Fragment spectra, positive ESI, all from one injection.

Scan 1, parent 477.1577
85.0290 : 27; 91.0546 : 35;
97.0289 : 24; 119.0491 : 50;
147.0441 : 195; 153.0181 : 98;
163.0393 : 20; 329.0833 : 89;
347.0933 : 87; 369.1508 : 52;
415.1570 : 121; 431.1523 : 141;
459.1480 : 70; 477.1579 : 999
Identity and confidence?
No annotation. Collision energy 27.5.

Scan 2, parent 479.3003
55.0551 : 231 C4H7+; 67.0550 : 634 C5H7+;
69.0706 : 271 C5H9+; 79.0549 : 449 C6H7+;
81.0705 : 999 C6H9+; 91.0547 : 415 C7H7+;
93.0704 : 483 C7H9+; 95.0860 : 251 C7H11+;
105.0702 : 315 C8H9+; 107.0859 : 268 C8H11+;
121.1013 : 233 C9H13+; 147.1167 : 365 C11H15+;
211.1328 : 226 C12H19O3+; 479.3001 : 622 C27H43O7+ precursor
Best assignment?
Ion formula C27H43O7+; adduct and structure open. Collision energy 27.5.

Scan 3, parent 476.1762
57.0343 : 90 C3H5O+; 69.0343 : 196 C4H5O+;
73.0292 : 146 C3H5O2+; 85.0290 : 178 C4H5O2+;
87.0446 : 107 C4H7O2+; 91.0546 : 49;
97.0289 : 197 C5H5O2+; 115.0393 : 244 C5H7O3+;
119.0494 : 150 C8H7O+; 133.0495 : 188 C5H9O4+;
147.0440 : 999 C9H7O2+; 165.0547 : 498 C9H9O3+;
207.0654 : 49 C11H11O4+; 279.0858 : 47 C14H15O6+
Which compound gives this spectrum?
Level 3: related to the [M+NH4]+ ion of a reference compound, O=C(O)CCc1cc2ccoc2cc1OC1OC(COC2OCC(O)(CO)C2O)C(O)C(O)C1O, with -C2H2O (-42.0106 Da). Ion C20H30NO12+, neutral C20H26O12. Treat the relationship as a lead only. Collision energy 27.5.

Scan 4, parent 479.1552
107.0494 : 45 C7H7O+; 135.0441 : 28;
137.0598 : 33; 153.0182 : 76 C7H5O4+;
163.0390 : 140 C9H7O3+; 181.0495 : 999 C9H9O4+;
184.0367 : 42; 187.0740 : 24;
243.0871 : 61 C11H15O6+; 244.0956 : 228;
317.0677 : 44; 317.1016 : 740 C17H17O6+;
378.1529 : 21; 379.1611 : 88
What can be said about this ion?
Likely formula C23H26O11 ([M+H]+, ion C23H27O11+). Collision energy 27.5.

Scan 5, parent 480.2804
57.0344 : 68 C3H5O+; 69.0706 : 50 C5H9+;
71.0499 : 460 C4H7O+; 79.0549 : 88 C6H7+;
81.0705 : 999 C6H9+; 83.0498 : 63 C5H7O+;
85.0290 : 671 C4H5O2+; 95.0860 : 210 C7H11+;
97.0289 : 44 C5H5O2+; 111.0444 : 45 C6H7O2+;
129.0547 : 303 C6H9O3+; 137.1325 : 235 C10H17+;
147.0651 : 185 C6H11O4+; 164.0916 : 53 C6H14NO4+
Identity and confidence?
Likely formula C22H38O10 ([M+NH4]+, ion C22H42NO10+). Collision energy 27.5.

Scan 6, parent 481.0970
61.0292 : 50 C2H5O2+; 85.0289 : 48 C4H5O2+;
91.0394 : 26 C3H7O3+; 97.0290 : 30 C5H5O2+;
123.0444 : 16; 137.0234 : 120 C7H5O3+;
153.0182 : 53 C7H5O4+; 169.0131 : 36;
217.0497 : 32 C12H9O4+; 245.0447 : 51 C13H9O5+;
273.0395 : 103 C14H9O6+; 301.0341 : 88 C15H9O7+;
319.0446 : 999 C15H11O8+; 320.0473 : 23
Best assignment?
Neutral formula C21H20O13 ([M+H]+); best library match Myricetin-3-O-galactoside, SMILES O=c1c(OC2OC(CO)C(O)C(O)C2O)c(-c2cc(O)c(O)c(O)c2)oc2cc(O)cc(O)c12. The isomer Gossypin (O=c1c(O)c(-c2ccc(O)c(O)c2)oc2c(OC3OC(CO)C(O)C(O)C3O)c(O)cc(O)c12) fits about as well. Collision energy 27.5.

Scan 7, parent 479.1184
107.0495 : 94 C7H7O+; 123.0444 : 25;
137.0598 : 47 C8H9O2+; 153.0182 : 64 C7H5O4+;
181.0497 : 27; 243.1017 : 33;
271.0963 : 45 C16H15O4+; 274.0469 : 30;
299.0913 : 24; 301.0343 : 71 C15H9O7+;
302.0421 : 250 C15H10O7+•; 317.0656 : 999 C16H13O7+;
318.0702 : 18; 479.1172 : 36 C22H23O12+ precursor
Annotation?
Ion formula C22H23O12+; adduct and structure open. Collision energy 27.5.

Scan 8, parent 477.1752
83.0134 : 14; 109.0652 : 13;
124.0520 : 17; 139.0393 : 14;
147.0435 : 25; 152.0464 : 28;
165.0545 : 11; 167.0337 : 68 C8H7O4+;
180.0414 : 54; 195.0652 : 999 C10H11O4+;
196.0681 : 13; 198.0524 : 23;
315.1223 : 503 C18H19O5+
Identity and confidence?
Ion formula C24H29O10+; adduct and structure open. Class: Flavonoids. Collision energy 27.5.

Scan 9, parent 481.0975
111.0079 : 11; 120.0810 : 27;
121.0285 : 11; 137.0234 : 38;
153.0182 : 45 C7H5O4+; 165.0184 : 21;
201.0545 : 20; 229.0495 : 45 C13H9O4+;
257.0445 : 32; 285.0392 : 14;
303.0497 : 999 C15H11O7+; 304.0530 : 21;
319.0447 : 25; 481.0981 : 32 C21H21O13+ precursor
What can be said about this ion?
Likely formula C21H20O13 ([M+H]+, ion C21H21O13+). Collision energy 27.5.
Structure candidates for C21H20O13 [M+H]+, most likely first: O=c1c(OC2(O)OC(CO)C(O)C(O)C2O)c(-c2ccc(O)c(O)c2)oc2cc(O)cc(O)c12: 0.29; O=C(Oc1cc(O)c2c(=O)c(O)c(-c3ccc(O)c(O)c3)oc2c1)C(O)C(O)C(O)C(O)CO: 0.12; O=C(Oc1ccc(-c2oc3cc(O)cc(O)c3c(=O)c2O)cc1O)C(O)C(O)C(O)C(O)CO: 0.06; O=c1c(OC2(O)C(CO)OC(O)C(O)C2O)c(-c2ccc(O)c(O)c2)oc2cc(O)cc(O)c12: 0.06; O=c1c(OC2(O)OC(C(O)CO)C(O)C2O)c(-c2ccc(O)c(O)c2)oc2cc(O)cc(O)c12: 0.06; other: 0.41

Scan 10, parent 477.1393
55.0551 : 12; 69.0342 : 27;
79.0549 : 15; 81.0342 : 19;
85.0290 : 75 C4H5O2+; 97.0289 : 25;
121.0286 : 29; 181.0495 : 42 C9H9O4+;
193.0496 : 21; 241.0853 : 12;
286.0831 : 14; 315.0860 : 999 C17H15O6+;
385.2384 : 17; 459.2740 : 18
Best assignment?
Likely formula C23H24O11 ([M+H]+, ion C23H25O11+). Collision energy 27.5.
Structure candidates for C23H24O11 [M+H]+, most likely first: Cc1c(O)c(C)c2oc(-c3ccc(O)cc3)c(OC3OC(CO)C(O)C(O)C3O)c(=O)c2c1O (in silico): 0.12; other: 0.88

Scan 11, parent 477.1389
61.0293 : 49 C2H5O2+; 73.0291 : 13;
85.0290 : 36; 91.0395 : 25;
97.0288 : 18; 121.0285 : 31;
181.0494 : 38; 193.0493 : 20;
241.0861 : 10; 286.0845 : 11;
315.0859 : 999 C17H15O6+; 316.0902 : 20
What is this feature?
Likely formula C23H24O11 ([M+H]+, ion C23H25O11+). Collision energy 27.5.
Structure candidates for C23H24O11 [M+H]+, most likely first: Cc1c(O)c(C)c2oc(-c3ccc(O)cc3)c(OC3OC(CO)C(O)C(O)C3O)c(=O)c2c1O (in silico): 0.12; other: 0.88

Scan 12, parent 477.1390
85.0291 : 276 C4H5O2+; 147.0438 : 154 C9H7O2+;
191.0339 : 227 C10H7O4+; 195.0290 : 188 C9H7O5+;
207.0289 : 266 C10H7O5+; 219.0289 : 815 C11H7O5+;
225.0396 : 267 C10H9O6+; 237.0394 : 999 C11H9O6+;
261.0394 : 804 C13H9O6+; 273.0392 : 197 C14H9O6+;
291.0497 : 209 C14H11O7+; 303.0498 : 271 C15H11O7+;
321.0604 : 208 C15H13O8+; 339.0803 : 410
Identity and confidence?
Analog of Hemiphloin (O=C1CC(c2ccc(O)cc2)Oc2cc(O)c(C3OC(CO)C(O)C(O)C3O)c(O)c21); mass difference +42.0106, +C2H2O. Formula C23H24O11, [M+H]+. The link is tentative. Collision energy 27.5.

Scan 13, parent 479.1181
121.0286 : 13 C7H5O2+; 137.0234 : 30 C7H5O3+;
137.0596 : 13; 147.0442 : 20;
167.0339 : 49 C8H7O4+; 179.0340 : 30 C9H7O4+;
215.0701 : 17 C13H11O3+; 243.0653 : 41 C14H11O4+;
271.0603 : 25 C15H11O5+; 301.0707 : 16;
302.0422 : 37; 317.0655 : 999 C16H13O7+;
318.0688 : 14; 479.1192 : 49 C22H23O12+ precursor
Annotation?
[M+H]+ of Rhamnetin 3-galactoside (C22H22O12); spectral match. COc1cc(O)c2c(=O)c(OC3OC(CO)C(O)C(O)C3O)c(-c3ccc(O)c(O)c3)oc2c1 The isomer Azaleatin 3-O-glucoside (COc1cc(O)cc2oc(-c3ccc(O)c(O)c3)c(OC3OC(CO)C(O)C(O)C3O)c(=O)c12) fits about as well. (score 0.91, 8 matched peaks). Collision energy 27.5.

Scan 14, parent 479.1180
73.0291 : 13; 85.0290 : 18;
137.0234 : 43 C7H5O3+; 153.0181 : 60 C7H5O4+;
165.0182 : 27; 201.0548 : 23;
229.0496 : 57 C13H9O4+; 257.0443 : 33;
274.0472 : 12; 285.0398 : 16;
302.0418 : 15; 303.0497 : 999 C15H11O7+;
304.0531 : 17; 317.0655 : 97 C16H13O7+
Annotation?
Ion formula C22H23O12+; adduct and structure open. Collision energy 27.5.

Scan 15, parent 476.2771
55.0551 : 143 C4H7+; 62.0609 : 372 C2H8NO+;
67.0551 : 406 C5H7+; 69.0707 : 124 C5H9+;
79.0550 : 295 C6H7+; 81.0706 : 316 C6H9+;
91.0548 : 176 C7H7+; 93.0704 : 300 C7H9+;
95.0860 : 266 C7H11+; 98.9848 : 125 H4O4P+;
105.0702 : 135 C8H9+; 107.0861 : 138 C8H11+;
119.0859 : 102 C9H11+; 335.2579 : 999 C21H35O3+
Which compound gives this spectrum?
Lipid: LPE 18:3 (C23H42NO7P, [M+H]+). Collision energy 27.5.

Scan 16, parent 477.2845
55.0551 : 698 C4H7+; 67.0550 : 672 C5H7+;
79.0549 : 834 C6H7+; 81.0342 : 508 C5H5O+;
81.0705 : 722 C6H9+; 91.0548 : 539 C7H7+;
93.0704 : 529 C7H9+; 97.1017 : 507 C7H13+;
107.0494 : 466 C7H7O+; 121.0652 : 464 C8H9O+;
367.2270 : 629 C24H31O3+; 385.2373 : 926 C24H33O4+;
459.2741 : 999 C27H39O6+; 477.2847 : 861 C27H41O7+ precursor
What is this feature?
Ion formula C27H41O7+; adduct and structure open. Collision energy 27.5.

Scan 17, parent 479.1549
69.0343 : 56 C4H5O+; 83.0134 : 31;
85.0291 : 144 C4H5O2+; 97.0288 : 49 C5H5O2+;
117.0338 : 32; 127.0392 : 43 C6H7O3+;
135.0442 : 106 C8H7O2+; 145.0285 : 60 C9H5O2+;
163.0390 : 488 C9H7O3+; 181.0495 : 724 C9H9O4+;
199.0600 : 108 C9H11O5+; 207.0651 : 43 C11H11O4+;
317.0681 : 55; 317.1016 : 999 C17H17O6+
Which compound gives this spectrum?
Likely formula C23H26O11 ([M+H]+, ion C23H27O11+). Class: Flavonoids. Collision energy 27.5.

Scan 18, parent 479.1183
69.0342 : 21 C4H5O+; 81.0341 : 13 C5H5O+;
85.0290 : 53 C4H5O2+; 97.0289 : 22 C5H5O2+;
137.0231 : 30 C7H5O3+; 167.0337 : 34 C8H7O4+;
179.0338 : 25 C9H7O4+; 243.0648 : 33 C14H11O4+;
271.0598 : 20 C15H11O5+; 299.0550 : 16 C16H11O6+;
302.0403 : 28; 303.0499 : 21;
317.0656 : 999 C16H13O7+; 318.0685 : 18
What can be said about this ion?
Neutral formula C22H22O12 ([M+H]+); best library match Rhamnetin 3-galactoside, SMILES COc1cc(O)c2c(=O)c(OC3OC(CO)C(O)C(O)C3O)c(-c3ccc(O)c(O)c3)oc2c1. Could also be Isorhamnetin-3-O-glucoside (COc1cc(-c2oc3cc(O)cc(O)c3c(=O)c2OC2OC(CO)C(O)C(O)C2O)ccc1O). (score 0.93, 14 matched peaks). Collision energy 27.5.

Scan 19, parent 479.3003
55.0551 : 320 C4H7+; 67.0550 : 753 C5H7+;
79.0549 : 626 C6H7+; 81.0341 : 413 C5H5O+;
81.0705 : 999 C6H9+; 83.0862 : 277 C6H11+;
91.0548 : 419 C7H7+; 93.0704 : 623 C7H9+;
95.0496 : 358 C6H7O+; 105.0702 : 308 C8H9+;
107.0860 : 307 C8H11+; 193.1223 : 370 C12H17O2+;
211.1329 : 476 C12H19O3+; 479.3001 : 774 C27H43O7+ precursor
Best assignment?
Ion formula C27H43O7+; adduct and structure open. Collision energy 27.5.

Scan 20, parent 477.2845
55.0551 : 658 C4H7+; 67.0550 : 771 C5H7+;
79.0549 : 724 C6H7+; 81.0341 : 422 C5H5O+;
81.0705 : 648 C6H9+; 91.0548 : 568 C7H7+;
97.1017 : 500 C7H13+; 107.0494 : 434 C7H7O+;
121.0652 : 452 C8H9O+; 125.0962 : 427 C8H13O+;
367.2257 : 485; 385.2372 : 927 C24H33O4+;
459.2740 : 999 C27H39O6+; 477.2860 : 678 C27H41O7+ precursor
Annotation?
Ion formula C27H41O7+; adduct and structure open. Collision energy 27.5.

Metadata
Source given for the study: Cheniella glauca
Instrument: Q Exactive
Data set: Reference metabolome of Cheniella glauca, several tissues, redundant spectra removed
